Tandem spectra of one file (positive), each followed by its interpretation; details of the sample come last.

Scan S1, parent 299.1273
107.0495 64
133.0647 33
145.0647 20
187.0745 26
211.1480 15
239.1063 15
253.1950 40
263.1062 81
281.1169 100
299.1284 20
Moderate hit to Enterolactone, O=C1OCC(Cc2cccc(O)c2)C1Cc1cccc(O)c1; C18H18O4 as [M+H]+. The formula is firmer than the structure. (Lignans, neolignans and related compounds > Furanoid lignans). Eluted at 3.2 min.
Peaks: 107.0495 C7H7O+; 133.0647 C9H9O+; 145.0647 C10H9O+; 239.1063 C16H15O2+ (C2H4O2 lost); 263.1062 C18H15O2+ (2 H2O lost); 281.1169 C18H17O3+ (H2O lost); 299.1284 C18H19O4+ precursor

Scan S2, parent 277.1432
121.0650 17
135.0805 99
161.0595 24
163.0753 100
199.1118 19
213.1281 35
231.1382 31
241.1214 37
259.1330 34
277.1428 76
Ion formula C16H21O4+; adduct and structure open. Confidence 0.99. Eluted at 3.3 min.
Chance of each structure: 0.30 CC1=C(C)C(=O)C(CCC2(C)CCC(=O)O2)=C(C)C1=O as [M+H]+; 0.21 CC(=CCC1=C(C)C(=O)C(C)=C(C)C1=O)CCC(=O)O as [M+H]+; 0.12 Tocopheronic acid, CC1=C(C)C(=O)C(CCC(C)(O)CCC(=O)O)=C(C)C1=O as [M+H-H2O]+; 0.37 none of these
Peaks: 121.0650 C8H9O+; 135.0805 C9H11O+; 161.0595 C10H9O2+; 163.0753 C10H11O2+; 199.1118 C14H15O+ (C2H6O3 lost); 213.1281 C15H17O+ (CH2O2 + H2O lost); 231.1382 C15H19O2+ (CH2O2 lost); 259.1330 C16H19O3+ (H2O lost); 277.1428 C16H21O4+ precursor

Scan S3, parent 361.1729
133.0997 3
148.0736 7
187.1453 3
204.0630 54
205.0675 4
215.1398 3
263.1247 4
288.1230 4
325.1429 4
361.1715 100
No confident match or formula. Eluted at 3.3 min.

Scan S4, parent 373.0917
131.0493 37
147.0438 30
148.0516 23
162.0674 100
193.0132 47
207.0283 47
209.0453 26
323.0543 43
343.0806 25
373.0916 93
Likely formula C19H16O8 ([M+H]+, ion C19H17O8+). Likely class: Coumarinolignans. Confidence 0.97. Eluted at 3.4 min.
Chance of each structure for C19H16O8 [M+H]+: 0.10 COc1c2c(cc3ccc(=O)oc13)OC(c1ccc(O)c(O)c1)C(CO)O2; 0.03 COc1cc2ccc(=O)oc2c2c1OC(c1ccc(O)c(O)c1)C(CO)O2 (in silico); 0.87 none of these
Peaks: 131.0493 C9H7O+; 147.0438 C9H7O2+; 148.0516 C9H8O2+•; 162.0674 C10H10O2+•; 193.0132 C9H5O5+; 207.0283 C10H7O5+; 209.0453 C10H9O5+; 343.0806 C18H15O7+ (CH2O lost); 373.0916 C19H17O8+ precursor

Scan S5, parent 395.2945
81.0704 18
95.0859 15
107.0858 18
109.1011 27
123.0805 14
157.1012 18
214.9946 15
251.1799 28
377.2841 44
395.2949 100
Formula only (level 4): ion C27H39O2+; adduct uncertain. Eluted at 3.4 min.
Peaks: 81.0704 C6H9+; 95.0859 C7H11+; 107.0858 C8H11+; 109.1011 C8H13+; 123.0805 C8H11O+; 157.1012 C12H13+; 251.1799 C19H23+; 377.2841 C27H37O+ (H2O lost); 395.2949 C27H39O2+ precursor

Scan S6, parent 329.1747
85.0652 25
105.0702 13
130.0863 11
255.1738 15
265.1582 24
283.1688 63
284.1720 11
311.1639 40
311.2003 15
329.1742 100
Ion formula C20H25O4+; adduct and structure open. Confidence 1.00. Eluted at 3.4 min.
Peaks: 85.0652 C5H9O+; 105.0702 C8H9+; 255.1738 C18H23O+ (C2H2O3 lost); 265.1582 C19H21O+ (CH2O2 + H2O lost); 283.1688 C19H23O2+ (CH2O2 lost); 311.1639 C20H23O3+ (H2O lost); 329.1742 C20H25O4+ precursor

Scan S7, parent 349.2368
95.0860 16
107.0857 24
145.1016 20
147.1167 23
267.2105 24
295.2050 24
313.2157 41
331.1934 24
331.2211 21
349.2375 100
Likely formula C21H32O4 ([M+H]+, ion C21H33O4+). Confidence 0.83. Eluted at 3.4 min.
Chance of each structure for C21H32O4 [M+H]+: 0.18 Alfadolone, CC12CC(=O)C3C(CCC4CC(O)CCC43C)C1CCC2C(=O)CO; 0.05 CC1(O)OC2OC3CC24C(CCC14)C1CCC2CC(O)CCC2(C)C31; 0.05 CC1CC2C3CCC4CC(O)CCC4(C)C3C(=O)CC2(C)C1C(=O)O; 0.05 CC(=O)C1(O)CCC2C3CCC4CC(O)CCC4(C)C3C(=O)CC21C; 0.04 CC12CC(=O)C3C(CCC4CC(O)CCC43C)C1CCC2CC(=O)O; 0.63 none of these
Peaks: 95.0860 C7H11+; 107.0857 C8H11+; 145.1016 C11H13+; 147.1167 C11H15+; 267.2105 C20H27+ (CH6O4 lost); 295.2050 C21H27O+ (3 H2O lost); 313.2157 C21H29O2+ (2 H2O lost); 349.2375 C21H33O4+ precursor

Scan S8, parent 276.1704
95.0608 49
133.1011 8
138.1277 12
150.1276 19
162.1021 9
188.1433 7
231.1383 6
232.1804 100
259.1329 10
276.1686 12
Ion formula C15H22N3O2+; adduct and structure open. Confidence 0.95. Eluted at 3.4 min.
Chance of each structure for C15H21N3O2 [M+H]+: 0.12 CCCCCc1cccn1C(Cc1cnc[nH]1)C(=O)O (in silico); 0.88 none of these
Peaks: 95.0608 C5H7N2+; 133.1011 C10H13+; 138.1277 C9H16N+; 150.1276 C10H16N+; 162.1021 C9H12N3+; 188.1433 C13H18N+ (C2H4N2O2 lost); 232.1804 C14H22N3+ (CO2 lost); 276.1686 C15H22N3O2+ precursor

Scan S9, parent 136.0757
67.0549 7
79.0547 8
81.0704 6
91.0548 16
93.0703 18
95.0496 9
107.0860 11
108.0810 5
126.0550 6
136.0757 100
Ion formula C8H10NO+; adduct and structure open. Confidence 1.00. Eluted at 3.5 min.
Peaks: 67.0549 C5H7+ (C3H3NO lost); 79.0547 C6H7+ (C2H3NO lost); 81.0704 C6H9+ (C2HNO lost); 91.0548 C7H7+ (CH3NO lost); 93.0703 C7H9+ (HNCO lost); 95.0496 C6H7O+ (C2H3N lost); 108.0810 C7H10N+ (CO lost); 136.0757 C8H10NO+ precursor

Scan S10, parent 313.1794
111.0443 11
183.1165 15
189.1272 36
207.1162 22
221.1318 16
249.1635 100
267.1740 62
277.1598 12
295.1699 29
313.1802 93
Ion formula C20H25O3+; adduct and structure open. Confidence 1.00. Eluted at 3.5 min.
Peaks: 111.0443 C6H7O2+; 183.1165 C14H15+; 189.1272 C13H17O+; 207.1162 C16H15+; 221.1318 C17H17+ (C3H8O3 lost); 249.1635 C19H21+ (CH2O2 + H2O lost); 267.1740 C19H23O+ (CH2O2 lost); 277.1598 C20H21O+ (2 H2O lost); 295.1699 C20H23O2+ (H2O lost); 313.1802 C20H25O3+ precursor

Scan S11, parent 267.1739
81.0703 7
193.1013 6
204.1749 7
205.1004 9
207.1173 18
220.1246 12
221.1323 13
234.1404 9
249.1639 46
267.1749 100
The ion is best explained as C19H23O+. Possibly an in-source product of S10. Eluted at 3.5 min.
Peaks: 81.0703 C6H9+; 193.1013 C15H13+ (C4H10O lost); 207.1173 C16H15+ (C3H8O lost); 220.1246 C17H16+•; 221.1323 C17H17+ (C2H6O lost); 234.1404 C18H18+•; 249.1639 C19H21+ (H2O lost); 267.1749 C19H23O+ precursor

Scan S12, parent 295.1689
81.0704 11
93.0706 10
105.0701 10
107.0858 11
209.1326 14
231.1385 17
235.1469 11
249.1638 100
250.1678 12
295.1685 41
Ion formula C20H23O2+; adduct and structure open. Confidence 0.91. Eluted at 3.5 min.
Peaks: 81.0704 C6H9+; 93.0706 C7H9+; 105.0701 C8H9+; 107.0858 C8H11+; 209.1326 C16H17+ (C4H6O2 lost); 231.1385 C15H19O2+ (C5H4 lost); 249.1638 C19H21+ (CH2O2 lost); 295.1685 C20H23O2+ precursor

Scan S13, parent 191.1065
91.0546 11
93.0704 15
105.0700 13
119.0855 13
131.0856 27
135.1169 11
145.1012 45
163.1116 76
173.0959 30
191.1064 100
Ion formula C12H15O2+; adduct and structure open. Confidence 1.00. Eluted at 3.5 min.
Peaks: 91.0546 C7H7+; 93.0704 C7H9+ (C5H6O2 lost); 105.0700 C8H9+ (C4H6O2 lost); 119.0855 C9H11+ (C3H4O2 lost); 131.0856 C10H11+ (C2H4O2 lost); 135.1169 C10H15+ (C2O2 lost); 145.1012 C11H13+ (CH2O2 lost); 163.1116 C11H15O+ (CO lost); 173.0959 C12H13O+ (H2O lost); 191.1064 C12H15O2+ precursor

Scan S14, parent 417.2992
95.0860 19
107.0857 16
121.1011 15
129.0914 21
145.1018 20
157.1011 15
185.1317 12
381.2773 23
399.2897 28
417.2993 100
Ion formula C26H41O4+; adduct and structure open. Likely class: Steroids and steroid derivatives. Confidence 0.94. Eluted at 3.5 min.
Peaks: 95.0860 C7H11+; 107.0857 C8H11+; 121.1011 C9H13+; 129.0914 C7H13O2+; 145.1018 C11H13+; 157.1011 C12H13+; 399.2897 C26H39O3+ (H2O lost); 417.2993 C26H41O4+ precursor

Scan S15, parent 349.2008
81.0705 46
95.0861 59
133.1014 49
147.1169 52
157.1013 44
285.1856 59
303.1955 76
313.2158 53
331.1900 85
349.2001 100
Likely formula C20H28O5 ([M+H]+, ion C20H29O5+). Confidence 0.82. Eluted at 3.5 min.
Peaks: 81.0705 C6H9+; 95.0861 C7H11+; 133.1014 C10H13+; 147.1169 C11H15+; 157.1013 C12H13+; 285.1856 C19H25O2+ (CH2O2 + H2O lost); 303.1955 C19H27O3+ (CH2O2 lost); 331.1900 C20H27O4+ (H2O lost); 349.2001 C20H29O5+ precursor

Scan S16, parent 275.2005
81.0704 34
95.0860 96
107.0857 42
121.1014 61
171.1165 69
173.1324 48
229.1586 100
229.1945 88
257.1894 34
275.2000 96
Ion formula C18H27O2+; adduct and structure open. Confidence 1.00. Eluted at 3.5 min.
Peaks: 81.0704 C6H9+; 95.0860 C7H11+; 107.0857 C8H11+; 121.1014 C9H13+; 171.1165 C13H15+; 173.1324 C13H17+; 229.1586 C16H21O+ (C2H6O lost); 229.1945 C17H25+ (CH2O2 lost); 257.1894 C18H25O+ (H2O lost); 275.2000 C18H27O2+ precursor

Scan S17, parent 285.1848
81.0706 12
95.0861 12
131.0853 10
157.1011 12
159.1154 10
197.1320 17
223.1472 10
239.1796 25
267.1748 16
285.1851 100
Ion formula C19H25O2+; adduct and structure open. Confidence 1.00. Eluted at 3.6 min.
Peaks: 81.0706 C6H9+; 95.0861 C7H11+; 131.0853 C10H11+; 157.1011 C12H13+; 197.1320 C15H17+ (C4H8O2 lost); 239.1796 C18H23+ (CH2O2 lost); 267.1748 C19H23O+ (H2O lost); 285.1851 C19H25O2+ precursor

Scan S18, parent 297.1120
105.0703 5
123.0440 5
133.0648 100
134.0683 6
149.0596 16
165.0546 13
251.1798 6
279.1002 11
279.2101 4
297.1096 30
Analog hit: Enterolactone | O=C1OCC(Cc2cccc(O)c2)C1Cc1cccc(O)c1 | [M+H-H2O]+ | delta +15.9949 | +O. That gives C18H17O4+. The scaffold is a hypothesis. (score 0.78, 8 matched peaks). Eluted at 3.6 min.
Peaks: 105.0703 C8H9+; 123.0440 C7H7O2+; 133.0648 C9H9O+; 149.0596 C9H9O2+; 165.0546 C9H9O3+; 297.1096 C18H17O4+ precursor

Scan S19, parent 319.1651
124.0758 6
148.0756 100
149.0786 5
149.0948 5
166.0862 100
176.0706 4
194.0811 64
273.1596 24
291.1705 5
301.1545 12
Likely formula C17H22N2O4 ([M+H]+, ion C17H23N2O4+). Confidence 0.96. Eluted at 3.6 min.
Peaks: 124.0758 C7H10NO+; 148.0756 C9H10NO+; 166.0862 C9H12NO2+; 176.0706 C10H10NO2+; 194.0811 C10H12NO3+; 273.1596 C16H21N2O2+ (CH2O2 lost); 291.1705 C16H23N2O3+ (CO lost); 301.1545 C17H21N2O3+ (H2O lost)

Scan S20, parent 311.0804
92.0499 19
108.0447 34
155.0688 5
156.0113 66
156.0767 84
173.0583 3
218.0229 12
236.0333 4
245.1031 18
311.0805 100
[M+H]+, C12H14N4O4S, c1cc(N)ccc1S(=O)(=O)Nc1cc(OC)nc(OC)n1, Sulfadimethoxine [level 2] The spectrum does not separate it from Sulfadoxine (COc1ncnc(NS(=O)(=O)c2ccc(N)cc2)c1OC). Compound class: Benzenoids / Benzene and substituted derivatives. Eluted at 3.6 min.
Peaks: 92.0499 C6H6N+; 108.0447 C6H6NO+; 156.0113 C6H6NO2S+; 156.0767 C6H10N3O2+; 218.0229 C6H8N3O4S+ (C6H7N lost); 245.1031 C12H13N4O2+ (H2O2S lost); 311.0805 C12H15N4O4S+ precursor

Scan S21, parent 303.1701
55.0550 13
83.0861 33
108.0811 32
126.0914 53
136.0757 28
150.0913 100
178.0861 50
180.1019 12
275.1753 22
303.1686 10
Ion formula C17H23N2O3+; adduct and structure open. Confidence 0.99. Eluted at 3.7 min.
Peaks: 55.0550 C4H7+; 83.0861 C6H11+; 108.0811 C7H10N+; 126.0914 C7H12NO+; 136.0757 C8H10NO+; 150.0913 C9H12NO+; 178.0861 C10H12NO2+; 180.1019 C10H14NO2+; 275.1753 C16H23N2O2+ (CO lost); 303.1686 C17H23N2O3+ precursor

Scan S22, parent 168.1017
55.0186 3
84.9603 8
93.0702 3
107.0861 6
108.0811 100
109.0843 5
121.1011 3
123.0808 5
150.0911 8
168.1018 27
Ion formula C9H14NO2+; adduct and structure open. May be an in-source fragment. Confidence 1.00. Eluted at 3.7 min.
Peaks: 107.0861 C8H11+ (CH3NO2 lost); 108.0811 C7H10N+ (C2H4O2 lost); 123.0808 C8H11O+ (CH3NO lost); 150.0911 C9H12NO+ (H2O lost); 168.1018 C9H14NO2+ precursor

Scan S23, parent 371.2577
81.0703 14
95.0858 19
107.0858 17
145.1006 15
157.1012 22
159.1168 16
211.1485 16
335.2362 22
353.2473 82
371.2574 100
Ion formula C24H35O3+; adduct and structure open. Likely class: Steroids and steroid derivatives. Confidence 1.00. Eluted at 3.7 min.
Peaks: 81.0703 C6H9+; 95.0858 C7H11+; 107.0858 C8H11+; 145.1006 C11H13+; 157.1012 C12H13+; 159.1168 C12H15+; 211.1485 C16H19+; 353.2473 C24H33O2+ (H2O lost); 371.2574 C24H35O3+ precursor

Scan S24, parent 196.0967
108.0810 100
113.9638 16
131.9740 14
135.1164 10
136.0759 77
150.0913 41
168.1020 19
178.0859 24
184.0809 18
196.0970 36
Ion formula C10H14NO3+; adduct and structure open. May be an in-source fragment. Confidence 1.00. Eluted at 3.7 min.
Peaks: 108.0810 C7H10N+ (C3H4O3 lost); 136.0759 C8H10NO+ (C2H4O2 lost); 150.0913 C9H12NO+ (CH2O2 lost); 168.1020 C9H14NO2+ (CO lost); 178.0859 C10H12NO2+ (H2O lost); 196.0970 C10H14NO3+ precursor

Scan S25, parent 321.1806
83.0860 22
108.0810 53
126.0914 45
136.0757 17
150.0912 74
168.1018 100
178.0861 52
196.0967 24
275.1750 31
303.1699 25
Likely formula C17H24N2O4 ([M+H]+, ion C17H25N2O4+). Confidence 0.92. Eluted at 3.7 min.
Peaks: 83.0860 C6H11+; 108.0810 C7H10N+; 126.0914 C7H12NO+; 136.0757 C8H10NO+; 150.0912 C9H12NO+; 168.1018 C9H14NO2+; 178.0861 C10H12NO2+; 196.0967 C10H14NO3+; 275.1750 C16H23N2O2+ (CH2O2 lost); 303.1699 C17H23N2O3+ (H2O lost)

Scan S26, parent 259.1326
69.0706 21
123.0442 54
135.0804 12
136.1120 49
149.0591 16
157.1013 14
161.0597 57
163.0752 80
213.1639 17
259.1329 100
Ion formula C16H19O3+; adduct and structure open. Confidence 0.98. Eluted at 3.7 min.
Peaks: 69.0706 C5H9+; 123.0442 C7H7O2+; 135.0804 C9H11O+; 149.0591 C9H9O2+; 157.1013 C12H13+; 161.0597 C10H9O2+ (C6H10O lost); 163.0752 C10H11O2+ (C6H8O lost); 259.1329 C16H19O3+ precursor

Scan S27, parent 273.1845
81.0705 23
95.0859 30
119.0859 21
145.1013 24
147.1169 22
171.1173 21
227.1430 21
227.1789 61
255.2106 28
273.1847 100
Ion formula C18H25O2+; adduct and structure open. Confidence 1.00. Eluted at 3.7 min.
Peaks: 81.0705 C6H9+; 95.0859 C7H11+; 119.0859 C9H11+; 145.1013 C11H13+; 147.1169 C11H15+; 171.1173 C13H15+; 227.1430 C16H19O+ (C2H6O lost); 227.1789 C17H23+ (CH2O2 lost); 273.1847 C18H25O2+ precursor

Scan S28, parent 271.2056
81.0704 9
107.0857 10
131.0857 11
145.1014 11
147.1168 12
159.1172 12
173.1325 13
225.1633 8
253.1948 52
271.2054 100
Ion formula C19H27O+; adduct and structure open. Confidence 1.00. Eluted at 3.7 min.
Peaks: 81.0704 C6H9+; 107.0857 C8H11+; 131.0857 C10H11+; 145.1014 C11H13+; 147.1168 C11H15+; 159.1172 C12H15+; 173.1325 C13H17+ (C6H10O lost); 225.1633 C17H21+ (C2H6O lost); 253.1948 C19H25+ (H2O lost); 271.2054 C19H27O+ precursor

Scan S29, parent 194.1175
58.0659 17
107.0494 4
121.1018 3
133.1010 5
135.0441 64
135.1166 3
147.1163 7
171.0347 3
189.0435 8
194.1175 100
Ion formula C11H16NO2+; adduct and structure open. Confidence 1.00. Eluted at 3.7 min.
Chance of each structure for C11H16NO2 [M]+: 0.30 (4-carboxyphenyl)methyl-trimethylazanium, C[N+](C)(C)Cc1ccc(C(=O)O)cc1; 0.70 none of these
Peaks: 58.0659 C3H8N+; 107.0494 C7H7O+ (C4H9NO lost); 121.1018 C9H13+ (C2H3NO2 lost); 133.1010 C10H13+ (CH3NO2 lost); 135.0441 C8H7O2+ (C3H9N lost); 135.1166 C10H15+ (CHNO2 lost); 194.1175 C11H16NO2+ precursor

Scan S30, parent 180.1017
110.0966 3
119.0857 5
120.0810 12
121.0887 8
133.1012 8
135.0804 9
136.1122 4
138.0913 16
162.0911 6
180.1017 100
Ion formula C10H14NO2+; adduct and structure open. Confidence 0.99. Eluted at 3.8 min.
Peaks: 110.0966 C7H12N+ (C3H2O2 lost); 119.0857 C9H11+ (CH3NO2 lost); 120.0810 C8H10N+ (C2H4O2 lost); 121.0887 C8H11N+•; 135.0804 C9H11O+ (CH3NO lost); 136.1122 C9H14N+ (CO2 lost); 138.0913 C8H12NO+ (C2H2O lost); 162.0911 C10H12NO+ (H2O lost); 180.1017 C10H14NO2+ precursor

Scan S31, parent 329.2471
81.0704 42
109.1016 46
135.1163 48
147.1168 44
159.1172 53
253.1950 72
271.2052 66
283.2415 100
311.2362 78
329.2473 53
Ion formula C22H33O2+; adduct and structure open. Confidence 1.00. Eluted at 3.8 min.
Peaks: 81.0704 C6H9+; 109.1016 C8H13+; 135.1163 C10H15+; 147.1168 C11H15+; 159.1172 C12H15+; 253.1950 C19H25+ (C3H8O2 lost); 271.2052 C19H27O+ (C3H6O lost); 283.2415 C21H31+ (CH2O2 lost); 329.2473 C22H33O2+ precursor

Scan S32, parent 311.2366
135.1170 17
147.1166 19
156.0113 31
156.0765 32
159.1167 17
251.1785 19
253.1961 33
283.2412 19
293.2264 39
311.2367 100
Ion formula C22H31O+; adduct and structure open. Another ion of the same compound would help confirm this. Confidence 0.94. Possibly an in-source product of S31. Eluted at 3.8 min.
Peaks: 135.1170 C10H15+; 147.1166 C11H15+; 159.1167 C12H15+; 253.1961 C19H25+ (C3H6O lost); 293.2264 C22H29+ (H2O lost); 311.2367 C22H31O+ precursor

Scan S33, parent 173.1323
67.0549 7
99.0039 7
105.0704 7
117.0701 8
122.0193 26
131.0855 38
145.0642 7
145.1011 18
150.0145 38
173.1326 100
Ion formula C13H17+; adduct and structure open. Confidence 1.00. Eluted at 3.8 min.
Chance of each structure: 0.05 4,6,7-trimethyl-1,2,3,4-tetrahydronaphthalen-1-ol, Cc1cc2c(cc1C)C(O)CCC2C as [M+H-H2O]+; 0.04 2,2,4,7-tetramethyl-1,3-dihydroinden-1-ol, Cc1ccc(C)c2c1CC(C)(C)C2O as [M+H-H2O]+; 0.03 1,1,6-Trimethyl-1,2-dihydronaphthalene, Cc1ccc2c(c1)C=CCC2(C)C as [M+H]+; 0.88 none of these
Peaks: 67.0549 C5H7+; 105.0704 C8H9+ (C5H8 lost); 117.0701 C9H9+ (C4H8 lost); 131.0855 C10H11+ (C3H6 lost); 145.1011 C11H13+ (C2H4 lost); 173.1326 C13H17+ precursor

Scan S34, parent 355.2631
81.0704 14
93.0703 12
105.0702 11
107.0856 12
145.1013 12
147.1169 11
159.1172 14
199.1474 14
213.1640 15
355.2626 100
Ion formula C24H35O2+; adduct and structure open. Confidence 1.00. Eluted at 3.8 min.
Peaks: 81.0704 C6H9+; 93.0703 C7H9+; 105.0702 C8H9+; 107.0856 C8H11+; 145.1013 C11H13+; 147.1169 C11H15+; 159.1172 C12H15+; 213.1640 C16H21+; 355.2626 C24H35O2+ precursor

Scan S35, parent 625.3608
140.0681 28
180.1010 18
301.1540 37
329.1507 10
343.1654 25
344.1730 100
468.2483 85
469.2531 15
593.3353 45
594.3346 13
Likely formula C34H48N4O7 ([M+H]+, ion C34H49N4O7+). Likely class: Tetrapyrroles and derivatives. Confidence 0.95. Eluted at 3.8 min.
Peaks: 180.1010 C8H12N4O+•; 329.1507 C18H21N2O4+; 343.1654 C19H23N2O4+; 344.1730 C19H24N2O4+•; 593.3353 C33H45N4O6+ (CH4O lost)

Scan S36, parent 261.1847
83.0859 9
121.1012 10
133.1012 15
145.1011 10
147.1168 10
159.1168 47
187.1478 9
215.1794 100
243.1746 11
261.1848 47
Likely formula C17H24O2 ([M+H]+, ion C17H25O2+). Confidence 0.71. Eluted at 3.8 min.
Peaks: 83.0859 C6H11+; 121.1012 C9H13+; 133.1012 C10H13+; 145.1011 C11H13+; 147.1168 C11H15+; 159.1168 C12H15+; 187.1478 C14H19+ (C3H6O2 lost); 215.1794 C16H23+ (CH2O2 lost); 243.1746 C17H23O+ (H2O lost); 261.1848 C17H25O2+ precursor

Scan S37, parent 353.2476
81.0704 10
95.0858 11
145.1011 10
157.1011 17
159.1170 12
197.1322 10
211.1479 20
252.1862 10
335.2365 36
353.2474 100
Ion formula C24H33O2+; adduct and structure open. Confidence 0.99. Eluted at 3.9 min.
Peaks: 81.0704 C6H9+; 95.0858 C7H11+; 145.1011 C11H13+; 157.1011 C12H13+; 159.1170 C12H15+; 197.1322 C15H17+; 211.1479 C16H19+; 335.2365 C24H31O+ (H2O lost); 353.2474 C24H33O2+ precursor

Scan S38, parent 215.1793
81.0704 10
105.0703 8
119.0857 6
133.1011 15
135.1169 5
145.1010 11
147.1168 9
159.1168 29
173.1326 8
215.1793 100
Ion formula C16H23+; adduct and structure open. Confidence 1.00. Eluted at 3.9 min.
Peaks: 81.0704 C6H9+; 105.0703 C8H9+; 119.0857 C9H11+ (C7H12 lost); 133.1011 C10H13+ (C6H10 lost); 135.1169 C10H15+ (C6H8 lost); 145.1010 C11H13+ (C5H10 lost); 147.1168 C11H15+ (C5H8 lost); 159.1168 C12H15+ (C4H8 lost); 173.1326 C13H17+ (C3H6 lost); 215.1793 C16H23+ precursor

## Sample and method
Organism or sample type: Rattus norvegicus
Mass spectrometer: Q Exactive
Study design: Male Sprague Dawley rats were fed a control diet or a prebiotic diet (galactooligosaccharides and polydextrose) and fecal and plasma metabolomes were profiled by untargeted LC-MS/MS. Some animals were also subjected to sleep deprivation or social defeat stress. Samples were taken over several time points, alongside environmental samples, blanks and standards.
This injection: time: time point 2; material: feces; method: C18 reverse phase, positive mode, Q Exactive; extract: methanol-water methanol-water (1:1); strain: Sprague Dawley; latitude and longitude as deposited: 42.06 N, 87.67 W; treatment: control diet
Project: ONR Primary - Stool and Plasma
Repository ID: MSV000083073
